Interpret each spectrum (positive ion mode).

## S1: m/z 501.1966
m/z 253.1427 (72) [C14H21O4+] 235.1321 (100) [C14H19O3+] 217.1213 (5) [C14H17O2+] 207.1371 (5) [C13H19O2+] 205.1215 (13) [C13H17O2+] 191.1425 (2) 189.1266 (7) [C13H17O+] 177.1266 (2) 173.1320 (1) 171.1160 (1) 163.1109 (35) [C11H15O+] 159.0282 (1) 149.0956 (1) 147.1158 (1) 145.1004 (2) 133.0638 (2) 127.0383 (2) 119.0848 (2) 109.0279 (1) 85.0278 (2)
Result: Composition C23H33O12+; not identified further. Elutes at 9.6 min.

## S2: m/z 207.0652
m/z 207.0651 (5) [precursor] 192.0410 (26) [C10H8O4+•] 179.0697 (7) [C10H11O3+ (loss of CO)] 177.0174 (4) [C9H5O4+ (loss of C2H6)] 175.0389 (9) [C10H7O3+ (loss of CH4O)] 174.0301 (15) [C10H6O3+•] 164.0465 (12) [C9H8O3+•] 157.0388 (7) 149.0229 (25) [C8H5O3+ (loss of C3H6O)] 147.0434 (51) [C9H7O2+ (loss of C2H4O2)] 146.0357 (18) [C9H6O2+•] 136.0514 (5) 135.0803 (6) [C9H11O+ (loss of C2O3)] 135.0434 (9) [C8H7O2+ (loss of C3H4O2)] 132.0199 (14) 119.0849 (6) [C9H11+ (loss of C2O4)] 119.0485 (73) [C8H7O+ (loss of C3H4O3)] 118.0406 (11) [C8H6O+•] 105.0694 (6) [C8H9+] 104.0252 (4) 101.0379 (4) 98.1038 (3) 93.0698 (4) [C7H9+] 91.0536 (100) [C7H7+] 89.0380 (4) [C7H5+]
Result: Composition C11H11O4+; not identified further. Class: Cinnamic acids and derivatives. Elutes at 9.6 min.

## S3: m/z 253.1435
m/z 235.1323 (4) [C14H19O3+ (loss of H2O)] 207.1369 (4) 205.1223 (11) [C13H17O2+ (loss of CH4O2)] 189.1276 (15) 177.1272 (12) [C12H17O+ (loss of C2H4O3)] 171.1158 (4) 163.1115 (100) [C11H15O+ (loss of C3H6O3)] 159.1158 (7) [C12H15+ (loss of C2H6O4)] 147.1166 (10) [C11H15+] 147.0801 (6) [C10H11O+] 145.1007 (15) [C11H13+] 135.1167 (4) 133.1003 (7) [C10H13+] 133.0642 (10) [C9H9O+] 131.0854 (4) [C10H11+] 121.0644 (5) [C8H9O+] 119.0850 (35) [C9H11+] 119.0489 (5) [C8H7O+] 107.0487 (3) 105.0695 (7) [C8H9+] 93.0693 (4) 91.0536 (3) 85.8759 (3)
Result: Composition C14H21O4+; not identified further. Co-elutes with S1, which gives this ion as a fragment: possibly formed in the source. Elutes at 9.6 min.

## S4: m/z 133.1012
m/z 133.1005 (65) [precursor] 131.0847 (13) 118.0770 (24) [C9H10+•] 117.0692 (41) [C9H9+ (loss of CH4)] 116.0618 (4) 115.0537 (24) 105.0693 (100) [C8H9+ (loss of C2H4)] 105.0440 (4) 103.0536 (14) [C8H7+ (loss of C2H6)] 95.0485 (14) 93.0693 (8) [C7H9+ (loss of C3H4)] 91.0536 (46) [C7H7+ (loss of C3H6)]
Result: Composition C10H13+; not identified further. Elutes at 9.6 min.

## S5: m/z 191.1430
m/z 191.1425 (3) [precursor] 173.1316 (7) [C13H17+ (loss of H2O)] 158.1084 (8) 149.1318 (7) [C11H17+ (loss of C2H2O)] 149.0957 (4) 148.0516 (2) 147.1168 (3) 145.1005 (6) [C11H13+ (loss of C2H6O)] 144.0934 (2) 143.0849 (7) [C11H11+ (loss of C2H8O)] 137.0955 (8) [C9H13O+ (loss of C4H6)] 135.1169 (3) 135.0799 (5) [C9H11O+ (loss of C4H8)] 133.1005 (100) [C10H13+ (loss of C3H6O)] 131.0848 (11) [C10H11+ (loss of C3H8O)] 129.0694 (2) 123.0799 (5) [C8H11O+ (loss of C5H8)] 122.0722 (6) 121.1005 (21) [C9H13+ (loss of C4H6O)] 121.0641 (5) [C8H9O+ (loss of C5H10)] 119.0849 (10) [C9H11+ (loss of C4H8O)] 118.0772 (3) 117.0693 (6) [C9H9+ (loss of C4H10O)] 115.0539 (3) 109.1005 (7) [C8H13+ (loss of C5H6O)] 109.0642 (4) 107.0848 (26) [C8H11+ (loss of C5H8O)] 107.0484 (5) [C7H7O+ (loss of C6H12)] 105.0693 (30) [C8H9+ (loss of C5H10O)] 103.0537 (3) 95.0851 (5) [C7H11+ (loss of C6H8O)] 95.0486 (4) 93.0693 (10) [C7H9+ (loss of C6H10O)] 91.0537 (13) [C7H7+] 83.0487 (1) 81.0694 (7) [C6H9+]
Result: Composition C13H19O+; not identified further. Elutes at 9.5 min.

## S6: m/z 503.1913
m/z 323.1269 (21) [C20H19O4+] 311.1279 (21) 308.1046 (6) 295.1305 (8) 292.1090 (19) [C19H16O3+•] 291.1011 (47) [C19H15O3+] 279.1013 (28) [C18H15O3+] 277.1803 (3) 277.0845 (5) [C18H13O3+] 276.0771 (7) 263.1060 (19) [C18H15O2+] 260.0847 (6) 259.0746 (18) [C18H11O2+] 251.1060 (42) [C17H15O2+] 247.0741 (8) [C17H11O2+] 231.0795 (13) [C17H11O+] 219.0791 (9) [C16H11O+] 202.0607 (4) 201.0527 (4) 199.0747 (29) [C13H11O2+] 187.0748 (13) [C12H11O2+] 175.0747 (52) [C11H11O2+] 165.1077 (3) 163.0747 (10) [C10H11O2+] 161.0590 (19) [C10H9O2+] 160.0512 (3) 149.0585 (3) 147.0800 (7) [C10H11O+] 137.0590 (100) [C8H9O2+] 131.0486 (6) [C9H7O+] 102.8595 (3) 102.0846 (3) 85.0716 (2) 85.0280 (8) [C4H5O2+]
Result: Composition C26H31O10+; not identified further. Elutes at 9.6 min.

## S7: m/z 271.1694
m/z 271.1688 (6) [precursor] 256.0634 (3) 229.1584 (3) 228.1502 (1) 228.0683 (2) 214.1349 (24) [C15H18O+•] 213.1270 (100) [C15H17O+ (loss of C3H6O)] 211.1476 (2) 199.1114 (11) [C14H15O+ (loss of C4H8O)] 198.1035 (45) [C14H14O+•] 195.1166 (12) [C15H15+ (loss of C3H8O2)] 187.1117 (1) 185.1320 (5) [C14H17+ (loss of C4H6O2)] 183.0798 (2) 180.0929 (2) 172.0881 (1) 171.1164 (7) [C13H15+] 171.0801 (1) 170.1087 (6) 169.1008 (2) 165.0692 (1) 157.1009 (3) 156.0932 (2) 145.1010 (1) 143.0854 (2) 135.0799 (2)
Result: Composition C18H23O2+; not identified further. Elutes at 9.6 min.

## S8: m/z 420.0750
m/z 375.0530 (7) 357.0423 (19) 356.0592 (2) 344.0356 (2) 342.0186 (5) 341.0362 (1) 333.0421 (20) [C16H13O6S+ (loss of C3H5NO2)] 331.0265 (72) [C16H11O6S+ (loss of C3H7NO2)] 325.0705 (2) 324.0625 (9) 318.0187 (5) 317.0096 (1) 316.0031 (100) [C15H8O6S+•] 315.0317 (3) 309.0388 (3) 301.0695 (1) 299.0002 (13) 297.0215 (2) 273.0209 (3) 271.0051 (2) 268.0632 (2) 248.0367 (4) [C12H10NO3S+] 222.0576 (8) [C11H12NO2S+] 220.0417 (1) 193.0313 (1) 188.0156 (1) 180.0285 (9) [C8H6NO4+] 154.0491 (4) 153.0176 (12) [C7H5O4+] 116.1063 (2)
Result: Composition C19H18NO8S+; not identified further. Elutes at 9.7 min.

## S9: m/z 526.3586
m/z 526.3575 (14) [precursor] 508.3466 (5) [C25H50NO9+ (loss of H2O)] 480.2741 (1) 406.3159 (3) 364.3050 (100) [C19H42NO5+] 346.2946 (95) [C19H40NO4+] 346.2444 (1) 328.2840 (46) [C19H38NO3+] 310.2740 (4) 292.2620 (2) 279.2312 (2) 183.1481 (2) 165.1215 (1) 127.0384 (2) 104.0700 (3) 85.0277 (4)
Result: C25H52NO10+; most likely C25H51NO10 as [M+H]+. No structure assigned. Class: Fatty Acyls. Elutes at 9.6 min.

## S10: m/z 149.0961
m/z 149.0956 (100) [precursor] 134.0718 (5) 133.0745 (3) 123.0797 (6) [C8H11O+ (loss of C2H2)] 121.1006 (36) [C9H13+ (loss of CO)] 119.0848 (15) [C9H11+ (loss of CH2O)] 116.0614 (12) [C9H8+•] 115.0534 (5) [C9H7+ (loss of CH6O)] 106.0770 (18) [C8H10+•] 105.0693 (83) [C8H9+ (loss of C2H4O)] 105.0440 (9) 103.0536 (23) [C8H7+ (loss of C2H6O)] 95.0486 (43) [C6H7O+ (loss of C4H6)] 93.0694 (71) [C7H9+ (loss of C3H4O)] 91.0537 (64) [C7H7+ (loss of C3H6O)] 81.0694 (9) [C6H9+ (loss of C4H4O)]
Result: Composition C10H13O+; not identified further. Elutes at 9.7 min.

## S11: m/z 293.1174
m/z 293.1177 (3) [precursor] 278.0935 (10) 277.0832 (6) 265.1213 (6) [C18H17O2+ (loss of CO)] 265.0852 (3) 262.0986 (7) 261.0906 (75) [C18H13O2+ (loss of CH4O)] 260.0823 (9) 250.0982 (5) 246.0685 (3) 244.0872 (6) 243.0799 (15) [C18H11O+ (loss of CH6O2)] 233.0956 (72) [C17H13O+ (loss of C2H4O2)] 232.0872 (11) [C17H12O+•] 231.0804 (7) 219.0797 (4) 218.0722 (29) [C16H10O+•] 215.0850 (54) [C17H11+ (loss of C2H6O3)] 205.1006 (36) [C16H13+ (loss of C3H4O3)] 203.0847 (15) [C16H11+ (loss of C3H6O3)] 190.0773 (19) [C15H10+•] 169.0642 (57) [C12H9O+] 162.0669 (15) [C10H10O2+•] 161.0591 (24) [C10H9O2+] 147.0438 (7) [C9H7O2+] 146.0358 (5) 145.0647 (6) [C10H9O+] 141.0694 (9) [C11H9+] 137.0591 (100) [C8H9O2+] 133.0641 (7) [C9H9O+] 130.0408 (6) 122.0358 (5) 107.0490 (3) 105.0693 (8) [C8H9+] 94.0411 (3) 91.0541 (3)
Result: Composition C19H17O3+; not identified further. Elutes at 9.6 min.

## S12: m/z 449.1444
m/z 400.9802 (4) 395.1113 (5) [C22H19O7+ (loss of 3 H2O)] 380.8940 (4) 353.0982 (5) 327.0840 (5) [C18H15O6+] 315.0854 (9) [C17H15O6+] 303.0862 (38) 297.0752 (5) [C17H13O5+] 287.0906 (26) [C16H15O5+] 287.0542 (12) [C15H11O6+] 285.0752 (5) [C16H13O5+] 281.0627 (5) 263.0546 (85) [C13H11O6+] 255.7902 (4) 245.0440 (100) [C13H9O5+] 237.0394 (8) 235.0596 (4) [C12H11O5+] 221.0440 (14) [C11H9O5+] 219.0282 (58) [C11H7O5+] 217.9072 (4) 217.0486 (8) [C12H9O4+] 217.0264 (4) 213.0387 (8) [C9H9O6+] 203.0336 (12) [C11H7O4+] 195.0282 (93) [C9H7O5+] 191.0326 (9) [C10H7O4+] 183.0283 (20) [C8H7O5+] 177.0540 (57) [C10H9O3+] 165.0180 (8) [C8H5O4+] 163.0390 (4) [C9H7O3+] 153.0179 (13) [C7H5O4+] 137.0222 (10) [C7H5O3+] 135.0438 (10) [C8H7O2+] 86.0958 (7) 85.0279 (13) [C4H5O2+]
Result: C22H25O10+; most likely C22H24O10 as [M+H]+. No structure assigned. Elutes at 9.7 min.

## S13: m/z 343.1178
m/z 310.0830 (11) [C18H14O5+•] 307.0950 (7) [C19H15O4+ (loss of 2 H2O)] 293.0796 (15) [C18H13O4+ (loss of CH6O2)] 292.0723 (16) [C18H12O4+•] 277.0843 (6) [C18H13O3+ (loss of CH6O3)] 265.0859 (29) 263.0693 (10) [C17H11O3+ (loss of C2H8O3)] 253.1140 (8) 250.0615 (16) [C16H10O3+•] 247.0741 (7) [C17H11O2+ (loss of C2H8O4)] 237.0901 (15) [C16H13O2+] 235.0722 (12) 233.0594 (16) [C16H9O2+] 219.0802 (7) [C16H11O+] 207.0795 (7) [C15H11O+] 206.0521 (8) 205.0656 (8) 201.0541 (74) [C12H9O3+] 181.0487 (27) [C9H9O4+] 177.0536 (12) [C10H9O3+] 175.0383 (13) [C10H7O3+] 173.0593 (27) [C11H9O2+] 171.0435 (58) [C11H7O2+] 165.0545 (8) [C9H9O3+] 161.0595 (7) [C10H9O2+] 150.0668 (26) [C9H10O2+•] 149.0590 (21) [C9H9O2+] 147.0437 (10) [C9H7O2+] 145.0637 (11) [C10H9O+] 138.0633 (10) 137.0590 (51) [C8H9O2+] 133.0278 (100) [C8H5O2+] 131.0482 (6) [C9H7O+] 123.0428 (8) [C7H7O2+] 121.0639 (12) [C8H9O+] 119.0489 (9) [C8H7O+]
Result: C19H19O6+; most likely C19H18O6 as [M+H]+. No structure assigned. Elutes at 9.7 min.

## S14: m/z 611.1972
m/z 395.1110 (2) 369.0957 (3) [C20H17O7+] 345.0975 (1) 327.0861 (3) 315.0859 (3) 303.0859 (100) [C16H15O6+] 285.0755 (2) [C16H13O5+] 281.0652 (2) [C13H13O7+] 263.0547 (16) [C13H11O6+] 261.0393 (2) 245.0441 (8) [C13H9O5+] 219.0282 (11) [C11H7O5+] 203.0335 (1) 195.0285 (19) [C9H7O5+] 183.0285 (2) 179.0336 (4) [C9H7O4+] 177.0543 (18) [C10H9O3+] 171.0285 (7) 153.0179 (10) [C7H5O4+] 151.0752 (1) [C9H11O2+] 129.0544 (3) [C6H9O3+] 85.0281 (9) [C4H5O2+]
Result: [M+H]+ of Hesperidin (C28H34O15); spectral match. COc1ccc(C2CC(=O)c3c(O)cc(OC4OC(COC5OC(C)C(O)C(O)C5O)C(O)C(O)C4O)cc3O2)cc1O Ambiguous: Neohesperidin (COc1ccc(C2CC(=O)c3c(O)cc(OC4OC(CO)C(O)C(O)C4OC4OC(C)C(O)C(O)C4O)cc3O2)cc1O) fits too. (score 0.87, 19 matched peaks). Elutes at 9.6 min.

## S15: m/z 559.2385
m/z 273.1848 (2) 253.1433 (82) [C14H21O4+] 235.1327 (100) [C14H19O3+] 235.1121 (2) 217.1220 (4) [C14H17O2+] 207.1379 (5) [C13H19O2+] 205.1221 (11) [C13H17O2+] 189.1272 (6) [C13H17O+] 177.1272 (2) 173.1322 (1) 163.1116 (28) [C11H15O+] 145.1012 (1) 145.0494 (2) 127.0388 (7) [C6H7O3+] 119.0855 (1) 109.0282 (1) 103.0388 (3) 99.0439 (1) 85.0282 (2)
Result: Composition C26H39O13+; not identified further. Elutes at 9.7 min.

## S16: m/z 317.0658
m/z 302.0417 (2) 299.0540 (4) 284.0644 (2) 283.2296 (2) 275.0540 (5) [C14H11O6+ (loss of C2H2O)] 271.0594 (5) [C15H11O5+ (loss of CH2O2)] 260.0306 (4) 257.0437 (25) [C14H9O5+ (loss of C2H4O2)] 256.0347 (2) 247.0593 (11) [C13H11O5+ (loss of C3H2O2)] 243.0645 (10) [C14H11O4+ (loss of C2H2O3)] 243.0385 (2) 239.0337 (4) 233.0797 (2) 229.0490 (25) [C13H9O4+ (loss of C3H4O3)] 228.0403 (7) 227.0328 (5) [C13H7O4+ (loss of C3H6O3)] 221.0441 (5) [C11H9O5+ (loss of C5H4O2)] 215.0331 (11) [C12H7O4+] 213.0531 (2) 211.0380 (9) [C13H7O3+] 207.0286 (3) 203.0333 (27) [C11H7O4+] 201.0541 (11) [C12H9O3+] 187.0385 (5) [C11H7O3+] 183.0434 (10) [C12H7O2+] 179.0334 (2) 177.0546 (2) 173.0589 (8) [C11H9O2+] 151.0380 (6) [C8H7O3+] 147.0434 (4) 141.0177 (3) 137.0227 (100) [C7H5O3+] 127.0380 (2) 113.0223 (2) 109.0277 (2)
Result: Composition C16H13O7+; not identified further. Elutes at 9.7 min.

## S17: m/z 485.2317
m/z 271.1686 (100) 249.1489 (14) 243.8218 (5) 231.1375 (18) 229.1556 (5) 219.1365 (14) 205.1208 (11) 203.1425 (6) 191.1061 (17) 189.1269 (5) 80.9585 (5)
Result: Unassigned. Elutes at 9.7 min.

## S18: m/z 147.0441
m/z 119.0849 (11) 119.0486 (33) [C8H7O+ (loss of CO)] 105.0692 (10) 91.0536 (100) [C7H7+ (loss of C2O2)]
Result: Composition C9H7O2+; not identified further. May be an in-source fragment. Elutes at 9.5 min.

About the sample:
Source: Sorghum bicolor
Mass spectrometer: Orbitrap Fusion
Study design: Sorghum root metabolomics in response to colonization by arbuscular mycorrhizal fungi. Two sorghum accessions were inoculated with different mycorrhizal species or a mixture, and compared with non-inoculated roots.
Run details: method: HSS T3 reversed-phase LC, positive ESI, Orbitrap Fusion; material: root; strain: accession PI29
Data set: Sorghum Root Metabolomics
MassIVE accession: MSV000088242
